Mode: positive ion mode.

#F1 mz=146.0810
59.049 | 5 = C3H7O+
73.065 | 11 = C4H9O+
75.026 | 8
81.070 | 5
82.065 | 15 = C5H8N+
96.961 | 13
100.075 | 99 = C5H10NO+
101.059 | 8 = C5H9O2+
104.009 | 12
105.954 | 12
117.070 | 4
122.019 | 11
124.015 | 12
128.070 | 5 = C6H10NO2+
128.950 | 24
146.081 | 100 = C6H12NO3+ precursor
Assignment: C6H12NO3+; most likely C6H11NO3 as [M+H]+. No structure assigned. Class: Carboxylic acids and derivatives. Estimated probability 0.94. It comes off at 5.2 min.

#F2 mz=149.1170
59.049 | 53 = C3H7O+
73.065 | 100 = C4H9O+
87.044 | 5 = C4H7O2+
104.009 | 8
105.033 | 8
121.028 | 24
122.019 | 6
130.966 | 6
132.003 | 21
Assignment: C7H17O3+; most likely C7H16O3 as [M+H]+. No structure assigned. Class: Organooxygen compounds. Estimated probability 0.98. It comes off at 5.2 min.

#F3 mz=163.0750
55.054 | 15 = C4H7+
57.070 | 20
75.026 | 4
83.086 | 10
84.960 | 35
89.060 | 30
99.969 | 4
103.054 | 5 = C8H7+
105.033 | 63 = C7H5O+
117.070 | 17 = C9H9+
119.975 | 5
121.065 | 44 = C8H9O+
121.957 | 4
131.049 | 13 = C9H7O+
145.065 | 100 = C10H9O+
146.068 | 5
163.075 | 83 = C10H11O2+ precursor
Assignment: Composition C10H11O2+; not identified further. Estimated probability 1.00. It comes off at 5.2 min.

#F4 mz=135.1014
73.065 | 100 = C4H9O+
74.068 | 4
89.060 | 21 = C4H9O2+
Assignment: Composition C6H15O3+; not identified further. Class: Organooxygen compounds. Estimated probability 1.00. It comes off at 5.2 min.

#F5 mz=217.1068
55.054 | 5 = C4H7+
69.070 | 19 = C5H9+
83.049 | 23 = C5H7O+
89.059 | 6 = C4H9O2+
101.060 | 12 = C5H9O2+
111.044 | 50 = C6H7O2+
111.117 | 11 = C8H15+
129.069 | 5
130.979 | 5
132.994 | 5
155.070 | 100 = C8H11O3+
156.074 | 5
158.973 | 5
173.081 | 79 = C8H13O4+
174.084 | 6
176.984 | 6
199.096 | 5 = C10H15O4+
217.106 | 56 = C10H17O5+ precursor
Assignment: Composition C10H17O5+; not identified further. Estimated probability 0.99. It comes off at 5.2 min.

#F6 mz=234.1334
83.049 | 8 = C5H7O+
100.112 | 10
101.060 | 5 = C5H9O2+
111.044 | 23 = C6H7O2+
113.964 | 5
144.995 | 8
155.070 | 42 = C8H11O3+
163.005 | 12
173.081 | 53 = C8H13O4+
189.021 | 24
199.096 | 6 = C10H15O4+
207.031 | 11
217.107 | 100 = C10H17O5+
217.195 | 6
Assignment: Composition C10H20NO5+; not identified further. Estimated probability 1.00. It comes off at 5.3 min.

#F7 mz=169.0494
81.033 | 4 = C5H5O+
93.070 | 10
107.085 | 11
109.028 | 31 = C6H5O2+
109.101 | 4
123.117 | 6
126.031 | 13 = C6H6O3+•
128.950 | 6
133.101 | 6
141.054 | 100 = C7H9O3+
142.058 | 6
151.039 | 4 = C8H7O3+
154.026 | 9
169.049 | 65 = C8H9O4+ precursor
Assignment: C8H9O4+; most likely C8H8O4 as [M+H]+. No structure assigned. Estimated probability 0.99. It comes off at 5.3 min.
Structure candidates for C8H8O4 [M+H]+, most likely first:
  2,6-Dimethoxyquinone, COC1=CC(=O)C=C(OC)C1=O, p=0.16
  2,5-Dimethoxy-1,4-benzoquinone, COC1=CC(=O)C(OC)=CC1=O, p=0.10
  4,5-dimethoxycyclohexa-3,5-diene-1,2-dione, COC1=CC(=O)C(=O)C=C1OC, p=0.04
  3,5-dimethoxycyclohexa-3,5-diene-1,2-dione, COC1=CC(=O)C(=O)C(OC)=C1, p=0.04
  not listed, p=0.66

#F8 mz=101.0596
55.054 | 88 = C4H7+
56.965 | 78
58.065 | 6
59.049 | 32 = C3H7O+
59.061 | 11
60.044 | 7
60.958 | 4
61.007 | 20
61.028 | 7 = C2H5O2+
70.013 | 27
74.060 | 8
74.096 | 30
79.018 | 16
83.049 | 100 = C5H7O+
83.085 | 27
101.059 | 46 = C5H9O2+ precursor
Assignment: Composition C5H9O2+; not identified further. May be an in-source fragment. Estimated probability 1.00. It comes off at 5.4 min.

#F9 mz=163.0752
55.054 | 13 = C4H7+
56.965 | 5
57.070 | 18
75.026 | 6
84.960 | 30
89.059 | 29
100.957 | 9
101.964 | 5
102.037 | 4
105.033 | 75 = C7H5O+
117.070 | 17 = C9H9+
121.065 | 43 = C8H9O+
131.049 | 21 = C9H7O+
145.065 | 100 = C10H9O+
146.068 | 10
163.075 | 82 = C10H11O2+ precursor
Assignment: Composition C10H11O2+; not identified further. May be an in-source fragment. Estimated probability 1.00. It comes off at 5.4 min.

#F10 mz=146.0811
59.049 | 5 = C3H7O+
73.065 | 9 = C4H9O+
75.026 | 5
81.070 | 6
82.065 | 14 = C5H8N+
84.959 | 5
96.961 | 13
100.076 | 91 = C5H10NO+
101.059 | 4 = C5H9O2+
102.036 | 4
103.955 | 4
104.009 | 15
105.954 | 14
110.009 | 5
113.963 | 4
122.019 | 11
124.015 | 15
128.950 | 26
138.031 | 13
146.081 | 100 = C6H12NO3+ precursor
Assignment: C6H12NO3+; most likely C6H11NO3 as [M+H]+. No structure assigned. Class: Carboxylic acids and derivatives. Estimated probability 0.93. It comes off at 5.4 min.

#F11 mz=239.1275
59.049 | 27 = C3H7O+
89.060 | 5 = C4H9O2+
91.054 | 6 = C7H7+
95.085 | 4 = C7H11+
105.033 | 100 = C7H5O+
149.059 | 4 = C9H9O2+
162.969 | 4
163.075 | 69 = C10H11O2+
221.007 | 11
Assignment: C13H19O4+; most likely C13H18O4 as [M+H]+. No structure assigned. Estimated probability 0.98. It comes off at 5.4 min.
Structure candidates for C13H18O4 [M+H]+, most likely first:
  2-[2-(2-methoxyethoxy)ethoxy]-1-phenylethanone, COCCOCCOCC(=O)c1ccccc1, p=0.14
  1-(2-hydroxypropoxy)propan-2-yl benzoate, CC(O)COCC(C)OC(=O)c1ccccc1, p=0.09
  not listed, p=0.77

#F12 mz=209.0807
50.987 | 5
55.018 | 15 = C3H3O+
57.070 | 7 = C4H9+
59.049 | 100 = C3H7O+
69.014 | 5
73.065 | 12 = C4H9O+
74.060 | 9
74.096 | 9
79.054 | 8 = C6H7+
81.070 | 7 = C6H9+
84.959 | 71
91.054 | 8 = C7H7+
93.070 | 12 = C7H9+
101.060 | 11 = C5H9O2+
103.054 | 24 = C8H7+
106.939 | 6
107.085 | 8 = C8H11+
117.033 | 7 = C8H5O+
121.064 | 50 = C8H9O+
121.102 | 6 = C9H13+
125.986 | 9
131.049 | 11 = C9H7O+
139.039 | 12 = C7H7O3+
145.028 | 9 = C9H5O2+
149.060 | 60 = C9H9O2+
153.054 | 7 = C8H9O3+
163.039 | 9 = C9H7O3+
177.055 | 63 = C10H9O3+
181.049 | 7 = C9H9O4+
181.086 | 8 = C10H13O3+
188.772 | 6
191.070 | 40 = C11H11O3+
209.080 | 24 = C11H13O4+ precursor
Assignment: Composition C11H13O4+; not identified further. Estimated probability 1.00. It comes off at 5.4 min.
Structure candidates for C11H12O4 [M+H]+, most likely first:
  Sinapaldehyde, COc1cc(C=CC=O)cc(OC)c1O, p=0.19
  Methyl ferulate, COC(=O)C=Cc1ccc(O)c(OC)c1, p=0.06
  not listed, p=0.75

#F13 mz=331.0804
77.023 | 6 = C2H5O3+
91.054 | 100 = C7H7+
98.984 | 55
99.922 | 5
110.148 | 5
113.983 | 6
149.023 | 58 = C8H5O3+
149.060 | 20 = C9H9O2+
151.038 | 90 = C8H7O3+
153.017 | 13 = C7H5O4+
167.034 | 22 = C8H7O4+
177.054 | 8 = C10H9O3+
188.165 | 6
203.033 | 14 = C11H7O4+
245.991 | 13
267.065 | 7 = C16H11O4+
285.076 | 21 = C16H13O5+
Assignment: Composition C17H15O7+; not identified further. Estimated probability 0.91. It comes off at 5.4 min.

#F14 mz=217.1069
55.054 | 4 = C4H7+
69.070 | 20 = C5H9+
83.049 | 21 = C5H7O+
89.059 | 7 = C4H9O2+
101.060 | 12 = C5H9O2+
111.044 | 50 = C6H7O2+
111.117 | 10 = C8H15+
129.069 | 6
130.979 | 4
132.994 | 5
155.070 | 100 = C8H11O3+
156.073 | 7
158.973 | 4
173.081 | 86 = C8H13O4+
176.985 | 7
199.096 | 8 = C10H15O4+
217.106 | 60 = C10H17O5+ precursor
Assignment: Composition C10H17O5+; not identified further. Estimated probability 0.99. It comes off at 5.4 min.

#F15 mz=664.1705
81.033 | 4 = C5H5O+
97.028 | 8 = C5H5O2+
127.039 | 9 = C6H7O3+
153.018 | 100 = C7H5O4+
154.021 | 5
171.028 | 19 = C7H7O5+
297.060 | 21 = C13H13O8+
Assignment: C26H34NO19+; most likely C26H30O19 as [M+NH4]+. No structure assigned. Estimated probability 0.99. It comes off at 5.4 min.
Structure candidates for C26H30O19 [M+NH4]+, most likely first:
  O=C(OCC1OC(OC2(CO)OC(COC(=O)c3cc(O)c(O)c(O)c3)C(O)C2O)C(O)C(O)C1O)c1cc(O)c(O)c(O)c1, p=0.21
  not listed, p=0.79

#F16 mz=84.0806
51.015 | 13
54.046 | 12
55.054 | 27 = C4H7+
56.050 | 21 = C3H6N+
56.965 | 22
57.034 | 17
67.017 | 21
67.054 | 22 = C5H7+
84.081 | 100 = C5H10N+ precursor
Assignment: Composition C5H10N+; not identified further. Estimated probability 1.00. It comes off at 5.4 min.

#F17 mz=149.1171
59.049 | 54 = C3H7O+
73.065 | 100 = C4H9O+
87.044 | 4 = C4H7O2+
104.009 | 6
105.033 | 8
121.028 | 24
122.019 | 5
130.966 | 4
131.049 | 9
132.003 | 17
Assignment: C7H17O3+; most likely C7H16O3 as [M+H]+. No structure assigned. Estimated probability 0.97. It comes off at 5.5 min.

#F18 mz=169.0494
81.033 | 6 = C5H5O+
81.070 | 7 = C6H9+
91.054 | 6 = C7H7+
93.070 | 20
95.085 | 5
96.961 | 4
105.070 | 4
107.085 | 22
107.960 | 6
109.028 | 30 = C6H5O2+
109.101 | 7
111.044 | 5 = C6H7O2+
123.117 | 14
126.031 | 13 = C6H6O3+•
128.950 | 10
133.101 | 12
141.054 | 100 = C7H9O3+
142.058 | 6
151.039 | 8 = C8H7O3+
151.075 | 7
151.111 | 6
154.026 | 9
169.049 | 68 = C8H9O4+ precursor
Assignment: C8H9O4+; most likely C8H8O4 as [M+H]+. No structure assigned. Estimated probability 0.99. It comes off at 5.5 min.
Structure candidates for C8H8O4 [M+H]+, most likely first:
  2,6-Dimethoxyquinone, COC1=CC(=O)C=C(OC)C1=O, p=0.16
  2,5-Dimethoxy-1,4-benzoquinone, COC1=CC(=O)C(OC)=CC1=O, p=0.10
  4,5-dimethoxycyclohexa-3,5-diene-1,2-dione, COC1=CC(=O)C(=O)C=C1OC, p=0.04
  3,5-dimethoxycyclohexa-3,5-diene-1,2-dione, COC1=CC(=O)C(=O)C(OC)=C1, p=0.04
  not listed, p=0.66

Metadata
Organisms in the study include: Aspergillaceae sp., Meruliaceae sp.
MS platform: Q Exactive Plus
Material: unwetted wood shavings
Extract: 50/50 methanol/water
Project: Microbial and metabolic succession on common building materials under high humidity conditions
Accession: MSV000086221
